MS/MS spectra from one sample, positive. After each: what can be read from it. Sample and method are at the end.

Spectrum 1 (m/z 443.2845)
77.0059 : 1.7, 87.0445 : 2.0, 89.0601 : 7.0 = C4H9O2+, 95.0162 : 9.2, 103.0756 : 100.0 = C5H11O2+, 104.0802 : 5.2, 114.0915 : 3.6, 117.0911 : 1.9, 123.0916 : 5.6, 133.0858 : 3.6, 147.0470 : 13.7, 147.1014 : 20.8 = C7H15O3+, 149.0727 : 3.4, 158.1172 : 3.9, 165.0576 : 2.5, 191.0759 : 4.1, 193.0968 : 2.1, 219.0797 : 2.1
Annotation: The ion is C20H43O10+. This ion alone may not settle the call. Retention 173 s.

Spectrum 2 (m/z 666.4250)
87.0446 : 14.7 = C4H7O2+, 89.0602 : 100.0 = C4H9O2+, 90.0645 : 2.3, 103.0757 : 96.5 = C5H11O2+, 104.0803 : 6.7, 107.0718 : 4.5 = C4H11O3+, 114.0929 : 6.6, 117.0926 : 6.8 = C6H13O2+, 133.0877 : 70.6, 134.0910 : 5.1, 147.1015 : 43.0 = C7H15O3+, 148.1068 : 4.1, 158.1198 : 7.3, 177.1120 : 22.3 = C8H17O4+, 193.0992 : 2.2, 221.1414 : 2.4, 447.3531 : 2.3, 649.4102 : 3.9
Annotation: The ion is C29H64NO15+. Likely class: Organooxygen compounds. Retention 181 s.

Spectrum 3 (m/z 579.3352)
123.0917 : 1.0, 149.0729 : 0.9, 537.2099 : 0.5, 537.2873 : 10.5 = C23H46NaO12+ (loss of C3H6), 538.2906 : 3.3, 579.3346 : 100.0 = C26H52NaO12+ precursor
Annotation: Likely formula C26H52O12 ([M+Na]+, ion C26H52NaO12+). Likely class: Organooxygen compounds. This ion alone may not settle the call. Retention 213 s.

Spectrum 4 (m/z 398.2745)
85.0661 : 10.5 = C5H9O+, 87.0445 : 21.4 = C4H7O2+, 89.0611 : 20.0 = C4H9O2+, 100.0771 : 7.8, 103.0757 : 100.0 = C5H11O2+, 104.0801 : 7.4, 111.0444 : 6.0 = C6H7O2+, 114.0915 : 18.4, 129.0910 : 14.6 = C7H13O2+, 133.0860 : 9.8 = C6H13O3+, 147.1014 : 31.4 = C7H15O3+, 149.0708 : 11.3, 155.0700 : 12.0, 158.1174 : 21.5 = C8H16NO2+, 173.1197 : 7.1, 179.0679 : 9.8, 219.0760 : 6.2, 398.2744 : 8.4 = C18H40NO8+ precursor
Annotation: The ion is C18H40NO8+. Likely class: Organooxygen compounds. Retention 213 s.

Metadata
Species: Homo sapiens
Acquired on: Q Exactive
Study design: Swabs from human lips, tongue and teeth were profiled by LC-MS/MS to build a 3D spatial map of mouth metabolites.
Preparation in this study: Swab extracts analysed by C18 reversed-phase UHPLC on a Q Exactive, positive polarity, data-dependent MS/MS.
Material: mouth swab
Method: C18 RP-UHPLC, Q Exactive, positive mode
Data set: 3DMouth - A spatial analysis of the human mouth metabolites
Tags: Human, Swab, Mouth, Teeth
Accession: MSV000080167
